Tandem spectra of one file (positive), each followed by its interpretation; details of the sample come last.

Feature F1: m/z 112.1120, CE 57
• m/z 55.0544: 10 <C4H7+ (C3H7N lost)>
• m/z 57.0575: 2
• m/z 67.0543: 26 <C5H7+ (C2H7N lost)>
• m/z 70.0651: 2
• m/z 82.0650: 3
• m/z 93.0700: 6
• m/z 95.0855: 90 <C7H11+ (NH3 lost)>
• m/z 112.1120: 100 <C7H14N+ (precursor)>
-> The ion is C7H14N+. Confidence 1.00. Elutes at 218 s.

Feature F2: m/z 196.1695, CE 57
• m/z 55.0180: 1 <C3H3O+>
• m/z 55.0545: 4 <C4H7+>
• m/z 67.0543: 5 <C5H7+>
• m/z 69.0700: 2 <C5H9+>
• m/z 70.0653: 1 <C4H8N+>
• m/z 79.0542: 2 <C6H7+>
• m/z 81.0699: 5 <C6H9+>
• m/z 83.0856: 1 <C6H11+>
• m/z 84.0444: 3 <C4H6NO+>
• m/z 84.0806: 1 <C5H10N+>
• m/z 91.0542: 1 <C7H7+>
• m/z 93.0699: 2 <C7H9+>
• m/z 95.0855: 4 <C7H11+>
• m/z 196.1695: 100 <C12H22NO+ (precursor)>
-> Likely formula C12H21NO ([M+H]+, ion C12H22NO+). Confidence 0.75. Elutes at 212 s.
Candidates for C12H21NO [M+H]+, with the chance of each: 5-[(E)-oct-1-enyl]pyrrolidin-2-one, CCCCCCC=CC1CCC(=O)N1 (0.17); none of these (0.83)

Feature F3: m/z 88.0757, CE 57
• m/z 60.0809: 10 <C3H10N+ (CO lost)>
• m/z 70.0651: 24 <C4H8N+ (H2O lost)>
• m/z 71.0491: 4 <C4H7O+ (NH3 lost)>
• m/z 88.0757: 100 <C4H10NO+ (precursor)>
-> Likely formula C4H9NO ([M+H]+, ion C4H10NO+). Confidence 0.92. Elutes at 210 s.

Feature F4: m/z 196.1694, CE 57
• m/z 55.0544: 5 <C4H7+>
• m/z 56.0496: 1 <C3H6N+>
• m/z 67.0543: 6 <C5H7+>
• m/z 69.0699: 2 <C5H9+>
• m/z 70.0651: 1 <C4H8N+>
• m/z 79.0542: 2 <C6H7+>
• m/z 81.0699: 5 <C6H9+>
• m/z 84.0443: 4 <C4H6NO+>
• m/z 84.0806: 1 <C5H10N+>
• m/z 91.0544: 1 <C7H7+>
• m/z 93.0698: 2 <C7H9+>
• m/z 95.0854: 4 <C7H11+>
• m/z 178.1588: 1 <C12H20N+ (H2O lost)>
• m/z 196.1694: 100 <C12H22NO+ (precursor)>
-> Likely formula C12H21NO ([M+H]+, ion C12H22NO+). Confidence 0.75. Elutes at 203 s.
Candidates for C12H21NO [M+H]+, with the chance of each: 5-[(E)-oct-1-enyl]pyrrolidin-2-one, CCCCCCC=CC1CCC(=O)N1 (0.17); none of these (0.83)

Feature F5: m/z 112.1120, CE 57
• m/z 53.0389: 2
• m/z 55.0545: 9 <C4H7+ (C3H7N lost)>
• m/z 57.0574: 3
• m/z 67.0543: 26 <C5H7+ (C2H7N lost)>
• m/z 70.0651: 3
• m/z 82.0650: 4 <C5H8N+ (C2H6 lost)>
• m/z 89.0020: 2
• m/z 93.0698: 5
• m/z 95.0855: 88 <C7H11+ (NH3 lost)>
• m/z 97.0884: 3
• m/z 112.1120: 100 <C7H14N+ (precursor)>
-> The ion is C7H14N+. Confidence 1.00. Elutes at 200 s.

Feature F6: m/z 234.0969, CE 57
• m/z 73.0284: 100 <C3H5O2+>
• m/z 110.9174: 3
• m/z 152.9541: 3
• m/z 188.0919: 39 <C8H14NO4+ (CH2O2 lost)>
• m/z 199.2216: 3
• m/z 234.0968: 40 <C9H16NO6+ (precursor)>
-> The ion is C9H16NO6+. Confidence 0.92. Elutes at 199 s.

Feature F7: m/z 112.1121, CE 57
• m/z 55.0544: 11 <C4H7+ (C3H7N lost)>
• m/z 57.0576: 2
• m/z 67.0543: 28 <C5H7+ (C2H7N lost)>
• m/z 70.0652: 2
• m/z 82.0650: 3
• m/z 93.0702: 5
• m/z 95.0855: 91 <C7H11+ (NH3 lost)>
• m/z 97.0884: 2
• m/z 112.1121: 100 <C7H14N+ (precursor)>
-> The ion is C7H14N+. Confidence 1.00. Elutes at 214 s.

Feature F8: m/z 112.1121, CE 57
• m/z 53.0388: 2
• m/z 55.0545: 10 <C4H7+ (C3H7N lost)>
• m/z 57.0574: 3
• m/z 67.0543: 28 <C5H7+ (C2H7N lost)>
• m/z 70.0651: 3
• m/z 82.0653: 3
• m/z 89.0020: 2
• m/z 93.0700: 6
• m/z 95.0855: 84 <C7H11+ (NH3 lost)>
• m/z 97.0888: 3
• m/z 112.1121: 100 <C7H14N+ (precursor)>
-> The ion is C7H14N+. Confidence 1.00. Elutes at 205 s.

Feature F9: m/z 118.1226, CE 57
• m/z 51.0231: 11
• m/z 53.0388: 29 <C4H5+ (C2H11NO lost)>
• m/z 58.0651: 11 <C3H8N+ (C3H8O lost)>
• m/z 72.0807: 9 <C4H10N+ (C2H6O lost)>
• m/z 74.0601: 2
• m/z 77.0386: 14
• m/z 81.0334: 3
• m/z 86.0964: 100 <C5H12N+ (CH4O lost)>
• m/z 95.0490: 61
• m/z 100.1120: 8 <C6H14N+ (H2O lost)>
• m/z 101.1199: 10
• m/z 105.0446: 27
• m/z 118.1226: 28 <C6H16NO+ (precursor)>
-> The ion is C6H16NO+. Confidence 0.99. Elutes at 219 s.
Candidates for C6H15NO [M+H]+, with the chance of each: N,N-diethylethanamine oxide, CC[N+]([O-])(CC)CC (0.21); none of these (0.79)

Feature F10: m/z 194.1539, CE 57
• m/z 55.0543: 2 <C4H7+>
• m/z 56.0496: 1 <C3H6N+>
• m/z 67.0542: 4 <C5H7+>
• m/z 70.0651: 4 <C4H8N+>
• m/z 79.0544: 3 <C6H7+>
• m/z 81.0699: 3 <C6H9+>
• m/z 84.0441: 2 <C4H6NO+>
• m/z 84.0806: 2 <C5H10N+>
• m/z 91.0539: 2 <C7H7+>
• m/z 93.0697: 2 <C7H9+>
• m/z 95.0489: 1 <C6H7O+ (C6H13N lost)>
• m/z 95.0857: 1 <C7H11+ (C5H9NO lost)>
• m/z 98.0598: 3 <C5H8NO+ (C7H12 lost)>
• m/z 194.1537: 100 <C12H20NO+ (precursor)>
-> Likely formula C12H19NO ([M+H]+, ion C12H20NO+). Confidence 0.85. Elutes at 197 s.
Candidates for C12H19NO [M+H]+, with the chance of each: 1-azatricyclo[7.3.1.05,13]tridecan-2-one, O=C1CCC2CCCC3CCCN1C32 (0.15); 4-methyl-9-azatricyclo[7.3.0.03,5]dodecan-8-one, CC1C2CCC(=O)N3CCCC3CC12 (0.06); C=CCC1CCCC(=O)N2CCCC12 (0.05); none of these (0.74)

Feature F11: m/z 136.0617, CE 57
• m/z 67.0292: 4 <C3H3N2+ (C2H3N3 lost)>
• m/z 91.0541: 3
• m/z 92.0245: 8 <C4H2N3+ (CH4N2 lost)>
• m/z 94.0398: 3 <C4H4N3+ (CH2N2 lost)>
• m/z 109.0107: 3
• m/z 119.0351: 20 <C5H3N4+ (NH3 lost)>
• m/z 136.0618: 100 <C5H6N5+ (precursor)>
-> The ion is C5H6N5+. Class: Imidazopyrimidines. Confidence 1.00. Elutes at 210 s.

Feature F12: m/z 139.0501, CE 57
• m/z 56.9424: 4
• m/z 66.0339: 15 <C4H4N+ (C2H3NO2 lost)>
• m/z 68.0496: 6 <C4H6N+ (C2HNO2 lost)>
• m/z 72.9371: 3
• m/z 93.0448: 58 <C5H5N2+ (CH2O2 lost)>
• m/z 95.0604: 22 <C5H7N2+ (CO2 lost)>
• m/z 97.0398: 3 <C4H5N2O+ (C2H2O lost)>
• m/z 113.9637: 3
• m/z 121.0396: 97 <C6H5N2O+ (H2O lost)>
• m/z 139.0502: 100 <C6H7N2O2+ (precursor)>
-> [M+H]+, C6H6N2O2, C(=Cc1c[nH]cn1)C(=O)O, Urocanic acid [level 2]. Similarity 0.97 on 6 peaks. Elutes at 208 s.

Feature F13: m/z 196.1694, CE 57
• m/z 55.0181: 1 <C3H3O+>
• m/z 55.0544: 5 <C4H7+>
• m/z 67.0543: 5 <C5H7+>
• m/z 69.0700: 2 <C5H9+>
• m/z 70.0651: 1 <C4H8N+>
• m/z 79.0541: 2 <C6H7+>
• m/z 81.0699: 4 <C6H9+>
• m/z 83.0854: 1 <C6H11+>
• m/z 84.0444: 4 <C4H6NO+>
• m/z 84.0806: 1 <C5H10N+>
• m/z 91.0541: 1 <C7H7+>
• m/z 93.0699: 1 <C7H9+>
• m/z 95.0854: 5 <C7H11+>
• m/z 196.1694: 100 <C12H22NO+ (precursor)>
-> The ion is C12H22NO+. Confidence 1.00. Elutes at 199 s.

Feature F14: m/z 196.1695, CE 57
• m/z 55.0544: 5 <C4H7+>
• m/z 56.0496: 1 <C3H6N+>
• m/z 67.0543: 5 <C5H7+>
• m/z 69.0700: 2 <C5H9+>
• m/z 70.0652: 1 <C4H8N+>
• m/z 79.0543: 2 <C6H7+>
• m/z 81.0700: 5 <C6H9+>
• m/z 83.0855: 1 <C6H11+>
• m/z 84.0445: 3 <C4H6NO+>
• m/z 84.0808: 1 <C5H10N+>
• m/z 91.0543: 1 <C7H7+>
• m/z 93.0699: 1 <C7H9+>
• m/z 95.0855: 4 <C7H11+>
• m/z 196.1695: 100 <C12H22NO+ (precursor)>
-> Likely formula C12H21NO ([M+H]+, ion C12H22NO+). Confidence 0.74. Elutes at 207 s.
Candidates for C12H21NO [M+H]+, with the chance of each: 5-[(E)-oct-1-enyl]pyrrolidin-2-one, CCCCCCC=CC1CCC(=O)N1 (0.16); none of these (0.84)

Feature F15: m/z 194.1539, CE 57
• m/z 55.0179: 1 <C3H3O+>
• m/z 55.0543: 2 <C4H7+>
• m/z 67.0543: 3 <C5H7+>
• m/z 70.0652: 3 <C4H8N+>
• m/z 79.0541: 3 <C6H7+>
• m/z 81.0699: 3 <C6H9+>
• m/z 84.0444: 3 <C4H6NO+>
• m/z 84.0807: 2 <C5H10N+>
• m/z 91.0540: 1 <C7H7+>
• m/z 93.0698: 2 <C7H9+>
• m/z 95.0489: 1 <C6H7O+ (C6H13N lost)>
• m/z 95.0852: 1 <C7H11+ (C5H9NO lost)>
• m/z 98.0601: 3 <C5H8NO+ (C7H12 lost)>
• m/z 194.1538: 100 <C12H20NO+ (precursor)>
-> Likely formula C12H19NO ([M+H]+, ion C12H20NO+). Confidence 0.86. Elutes at 215 s.
Candidates for C12H19NO [M+H]+, with the chance of each: 1-azatricyclo[7.3.1.05,13]tridecan-2-one, O=C1CCC2CCCC3CCCN1C32 (0.15); 4-methyl-9-azatricyclo[7.3.0.03,5]dodecan-8-one, CC1C2CCC(=O)N3CCCC3CC12 (0.06); C=CCC1CCCC(=O)N2CCCC12 (0.05); none of these (0.74)

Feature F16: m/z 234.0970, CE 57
• m/z 56.9111: 2
• m/z 73.0284: 100 <C3H5O2+>
• m/z 82.0708: 2
• m/z 144.1431: 3
• m/z 188.0914: 36 <C8H14NO4+ (CH2O2 lost)>
• m/z 234.0969: 44 <C9H16NO6+ (precursor)>
-> The ion is C9H16NO6+. Confidence 0.96. Elutes at 218 s.

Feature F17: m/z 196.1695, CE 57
• m/z 55.0180: 1 <C3H3O+>
• m/z 55.0544: 5 <C4H7+>
• m/z 56.0496: 1 <C3H6N+>
• m/z 67.0543: 6 <C5H7+>
• m/z 69.0699: 2 <C5H9+>
• m/z 70.0652: 2 <C4H8N+>
• m/z 79.0542: 3 <C6H7+>
• m/z 81.0699: 5 <C6H9+>
• m/z 83.0854: 1 <C6H11+>
• m/z 84.0444: 4 <C4H6NO+>
• m/z 91.0545: 1 <C7H7+>
• m/z 93.0698: 1 <C7H9+>
• m/z 95.0855: 4 <C7H11+>
• m/z 196.1695: 100 <C12H22NO+ (precursor)>
-> Likely formula C12H21NO ([M+H]+, ion C12H22NO+). Confidence 0.75. Elutes at 216 s.
Candidates for C12H21NO [M+H]+, with the chance of each: 5-[(E)-oct-1-enyl]pyrrolidin-2-one, CCCCCCC=CC1CCC(=O)N1 (0.16); none of these (0.84)

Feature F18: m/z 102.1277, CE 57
• m/z 58.0653: 13 <C3H8N+ (C3H8 lost)>
• m/z 60.0809: 3 <C3H10N+ (C3H6 lost)>
• m/z 72.0808: 4 <C4H10N+ (C2H6 lost)>
• m/z 74.0964: 19 <C4H12N+ (C2H4 lost)>
• m/z 76.0064: 1
• m/z 84.0442: 1
• m/z 102.1277: 100 <C6H16N+ (precursor)>
-> The ion is C6H16N+. Class: Organonitrogen compounds. Confidence 1.00. Elutes at 219 s.

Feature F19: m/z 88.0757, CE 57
• m/z 60.0809: 9 <C3H10N+ (CO lost)>
• m/z 70.0650: 21 <C4H8N+ (H2O lost)>
• m/z 71.0489: 5 <C4H7O+ (NH3 lost)>
• m/z 88.0756: 100 <C4H10NO+ (precursor)>
-> Likely formula C4H9NO ([M+H]+, ion C4H10NO+). Confidence 0.92. Elutes at 199 s.
Candidates for C4H9NO [M+H]+, with the chance of each: 3-aminobutan-2-one, CC(=O)C(C)N (0.07); Isobutyramide, CC(C)C(N)=O (0.05); none of these (0.88)

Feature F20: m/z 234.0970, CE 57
• m/z 57.0820: 3
• m/z 65.9071: 2
• m/z 73.0284: 100 <C3H5O2+>
• m/z 116.0710: 4
• m/z 171.0292: 3
• m/z 188.0920: 30 <C8H14NO4+ (CH2O2 lost)>
• m/z 234.0970: 32 <C9H16NO6+ (precursor)>
-> The ion is C9H16NO6+. Class: Carboxylic acids and derivatives. Confidence 0.99. Elutes at 204 s.
Candidates for C9H15NO6 [M+H]+, with the chance of each: 2-[bis(2-formyloxyethyl)amino]ethyl formate, O=COCCN(CCOC=O)CCOC=O (0.42); 3-[bis(2-formyloxyethyl)amino]propanoic acid, O=COCCN(CCOC=O)CCC(=O)O (0.05); 3-[bis(2-carboxyethyl)amino]propanoic acid, O=C(O)CCN(CCC(=O)O)CCC(=O)O (0.04); none of these (0.49)

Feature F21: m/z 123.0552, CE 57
• m/z 53.0387: 5 <C4H5+ (C2H2N2O lost)>
• m/z 78.0340: 2 <C5H4N+ (CH3NO lost)>
• m/z 80.0495: 37 <C5H6N+ (HNCO lost)>
• m/z 96.0446: 10 <C5H6NO+ (HCN lost)>
• m/z 106.0289: 2 <C6H4NO+ (NH3 lost)>
• m/z 116.0353: 2
• m/z 123.0553: 100 <C6H7N2O+ (precursor)>
-> Nicotinamide, C6H6N2O, [M+H]+, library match (level 2). SMILES N=C(O)c1cccnc1. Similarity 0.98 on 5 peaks. Elutes at 202 s.

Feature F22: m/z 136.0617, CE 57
• m/z 67.0292: 2 <C3H3N2+ (C2H3N3 lost)>
• m/z 83.9680: 1
• m/z 83.9880: 1
• m/z 91.0544: 2
• m/z 92.0243: 4 <C4H2N3+ (CH4N2 lost)>
• m/z 94.0401: 1 <C4H4N3+ (CH2N2 lost)>
• m/z 94.8992: 2
• m/z 109.0108: 2
• m/z 119.0351: 11 <C5H3N4+ (NH3 lost)>
• m/z 136.0617: 100 <C5H6N5+ (precursor)>
-> The ion is C5H6N5+. Class: Imidazopyrimidines. Confidence 1.00. Elutes at 206 s.

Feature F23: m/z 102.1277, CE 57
• m/z 58.0653: 15 <C3H8N+ (C3H8 lost)>
• m/z 60.0810: 2 <C3H10N+ (C3H6 lost)>
• m/z 72.0809: 3 <C4H10N+ (C2H6 lost)>
• m/z 74.0965: 18 <C4H12N+ (C2H4 lost)>
• m/z 80.0695: 1
• m/z 102.1277: 100 <C6H16N+ (precursor)>
-> The ion is C6H16N+. Class: Organonitrogen compounds. Confidence 1.00. Elutes at 214 s.

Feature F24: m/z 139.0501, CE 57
• m/z 55.9346: 2
• m/z 56.9425: 7
• m/z 66.0340: 13 <C4H4N+ (C2H3NO2 lost)>
• m/z 68.0494: 5 <C4H6N+ (C2HNO2 lost)>
• m/z 72.9371: 6
• m/z 90.9477: 2
• m/z 93.0447: 56 <C5H5N2+ (CH2O2 lost)>
• m/z 95.0603: 22 <C5H7N2+ (CO2 lost)>
• m/z 97.0399: 3 <C4H5N2O+ (C2H2O lost)>
• m/z 113.9635: 6
• m/z 121.0396: 90 <C6H5N2O+ (H2O lost)>
• m/z 139.0501: 100 <C6H7N2O2+ (precursor)>
-> Urocanic acid, C6H6N2O2, [M+H]+, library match (level 2). SMILES O=C(O)C=Cc1c[nH]cn1. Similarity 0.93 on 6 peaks. Elutes at 217 s.

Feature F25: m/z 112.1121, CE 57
• m/z 55.0545: 10 <C4H7+ (C3H7N lost)>
• m/z 57.0575: 2
• m/z 67.0543: 26 <C5H7+ (C2H7N lost)>
• m/z 70.0652: 2
• m/z 82.0650: 4 <C5H8N+ (C2H6 lost)>
• m/z 93.0700: 5
• m/z 95.0855: 87 <C7H11+ (NH3 lost)>
• m/z 97.0888: 2
• m/z 112.1120: 100 <C7H14N+ (precursor)>
-> The ion is C7H14N+. Confidence 1.00. Elutes at 209 s.

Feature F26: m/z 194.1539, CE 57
• m/z 55.0544: 2 <C4H7+>
• m/z 56.0497: 1 <C3H6N+>
• m/z 67.0544: 3 <C5H7+>
• m/z 70.0652: 3 <C4H8N+>
• m/z 79.0542: 3 <C6H7+>
• m/z 81.0697: 3 <C6H9+>
• m/z 84.0443: 2 <C4H6NO+>
• m/z 84.0804: 2 <C5H10N+>
• m/z 91.0543: 2 <C7H7+>
• m/z 93.0696: 2 <C7H9+>
• m/z 95.0489: 1 <C6H7O+ (C6H13N lost)>
• m/z 95.0855: 1 <C7H11+ (C5H9NO lost)>
• m/z 98.0599: 3 <C5H8NO+ (C7H12 lost)>
• m/z 194.1538: 100 <C12H20NO+ (precursor)>
-> Likely formula C12H19NO ([M+H]+, ion C12H20NO+). Confidence 0.86. Elutes at 210 s.
Candidates for C12H19NO [M+H]+, with the chance of each: 1-azatricyclo[7.3.1.05,13]tridecan-2-one, O=C1CCC2CCCC3CCCN1C32 (0.15); 4-methyl-9-azatricyclo[7.3.0.03,5]dodecan-8-one, CC1C2CCC(=O)N3CCCC3CC12 (0.06); C=CCC1CCCC(=O)N2CCCC12 (0.05); none of these (0.74)

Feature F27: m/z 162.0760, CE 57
• m/z 70.0651: 13 <C4H8N+ (C2H4O4 lost)>
• m/z 72.0447: 15 <C3H6NO+ (C3H6O3 lost)>
• m/z 73.0285: 25 <C3H5O2+ (C3H7NO2 lost)>
• m/z 88.0756: 11 <C4H10NO+ (C2H2O3 lost)>
• m/z 116.0706: 100 <C5H10NO2+ (CH2O2 lost)>
• m/z 137.8411: 3
-> Likely formula C6H11NO4 ([M+H]+, ion C6H12NO4+). Class: Carboxylic acids and derivatives. Confidence 0.90. Elutes at 215 s.

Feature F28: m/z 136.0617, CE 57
• m/z 65.0387: 2
• m/z 67.0292: 2 <C3H3N2+ (C2H3N3 lost)>
• m/z 91.0543: 3
• m/z 92.0243: 5 <C4H2N3+ (CH4N2 lost)>
• m/z 94.0403: 3 <C4H4N3+ (CH2N2 lost)>
• m/z 109.0104: 2
• m/z 119.0352: 16 <C5H3N4+ (NH3 lost)>
• m/z 136.0618: 100 <C5H6N5+ (precursor)>
-> The ion is C5H6N5+. Class: Imidazopyrimidines. Confidence 1.00. Elutes at 201 s.

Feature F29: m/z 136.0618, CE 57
• m/z 65.0387: 2
• m/z 67.0290: 5 <C3H3N2+ (C2H3N3 lost)>
• m/z 91.0541: 4
• m/z 92.0242: 7 <C4H2N3+ (CH4N2 lost)>
• m/z 94.0399: 3 <C4H4N3+ (CH2N2 lost)>
• m/z 109.0107: 4
• m/z 119.0353: 17 <C5H3N4+ (NH3 lost)>
• m/z 136.0617: 100 <C5H6N5+ (precursor)>
-> The ion is C5H6N5+. Class: Imidazopyrimidines. Confidence 1.00. Elutes at 215 s.

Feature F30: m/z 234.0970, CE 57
• m/z 68.0452: 2
• m/z 73.0284: 100 <C3H5O2+>
• m/z 108.8853: 3
• m/z 188.0913: 38 <C8H14NO4+ (CH2O2 lost)>
• m/z 234.0971: 39 <C9H16NO6+ (precursor)>
-> The ion is C9H16NO6+. Confidence 0.95. Elutes at 208 s.

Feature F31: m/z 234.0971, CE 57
• m/z 73.0284: 100 <C3H5O2+>
• m/z 74.0608: 3
• m/z 102.0562: 3
• m/z 152.1035: 3
• m/z 188.0914: 44 <C8H14NO4+ (CH2O2 lost)>
• m/z 234.0971: 48 <C9H16NO6+ (precursor)>
-> The ion is C9H16NO6+. Confidence 0.96. Elutes at 213 s.
Candidates for C9H15NO6 [M+H]+, with the chance of each: 3-[2-carboxyethyl(2-formyloxyethyl)amino]propanoic acid, O=COCCN(CCC(=O)O)CCC(=O)O (0.10); 3-[bis(2-carboxyethyl)amino]propanoic acid, O=C(O)CCN(CCC(=O)O)CCC(=O)O (0.06); COC(=O)C(O)CC(CC1OCCO1)=NO (0.04); none of these (0.80)

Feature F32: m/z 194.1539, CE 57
• m/z 55.0181: 1 <C3H3O+>
• m/z 55.0544: 2 <C4H7+>
• m/z 67.0543: 5 <C5H7+>
• m/z 70.0652: 4 <C4H8N+>
• m/z 79.0543: 3 <C6H7+>
• m/z 81.0700: 4 <C6H9+>
• m/z 84.0443: 2 <C4H6NO+>
• m/z 84.0808: 2 <C5H10N+>
• m/z 91.0541: 2 <C7H7+>
• m/z 93.0698: 2 <C7H9+>
• m/z 95.0492: 1 <C6H7O+ (C6H13N lost)>
• m/z 95.0854: 2 <C7H11+ (C5H9NO lost)>
• m/z 98.0600: 3 <C5H8NO+ (C7H12 lost)>
• m/z 194.1539: 100 <C12H20NO+ (precursor)>
-> Likely formula C12H19NO ([M+H]+, ion C12H20NO+). Confidence 0.86. Elutes at 206 s.
Candidates for C12H19NO [M+H]+, with the chance of each: 1-azatricyclo[7.3.1.05,13]tridecan-2-one, O=C1CCC2CCCC3CCCN1C32 (0.15); 4-methyl-9-azatricyclo[7.3.0.03,5]dodecan-8-one, CC1C2CCC(=O)N3CCCC3CC12 (0.06); C=CCC1CCCC(=O)N2CCCC12 (0.05); none of these (0.74)

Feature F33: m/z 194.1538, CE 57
• m/z 55.0544: 1 <C4H7+>
• m/z 56.0496: 2 <C3H6N+>
• m/z 67.0543: 4 <C5H7+>
• m/z 70.0652: 3 <C4H8N+>
• m/z 79.0544: 3 <C6H7+>
• m/z 81.0698: 4 <C6H9+>
• m/z 84.0445: 2 <C4H6NO+>
• m/z 84.0808: 2 <C5H10N+>
• m/z 91.0541: 1 <C7H7+>
• m/z 93.0698: 2 <C7H9+>
• m/z 95.0490: 1 <C6H7O+ (C6H13N lost)>
• m/z 95.0855: 2 <C7H11+ (C5H9NO lost)>
• m/z 98.0599: 3 <C5H8NO+ (C7H12 lost)>
• m/z 194.1539: 100 <C12H20NO+ (precursor)>
-> Likely formula C12H19NO ([M+H]+, ion C12H20NO+). Confidence 0.86. Elutes at 202 s.
Candidates for C12H19NO [M+H]+, with the chance of each: 1-azatricyclo[7.3.1.05,13]tridecan-2-one, O=C1CCC2CCCC3CCCN1C32 (0.15); 4-methyl-9-azatricyclo[7.3.0.03,5]dodecan-8-one, CC1C2CCC(=O)N3CCCC3CC12 (0.06); C=CCC1CCCC(=O)N2CCCC12 (0.05); none of these (0.74)

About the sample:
Mass spectrometer: Thermo Q Exactive HF hybrid Orbitrap
Sample: run type: blank
Study: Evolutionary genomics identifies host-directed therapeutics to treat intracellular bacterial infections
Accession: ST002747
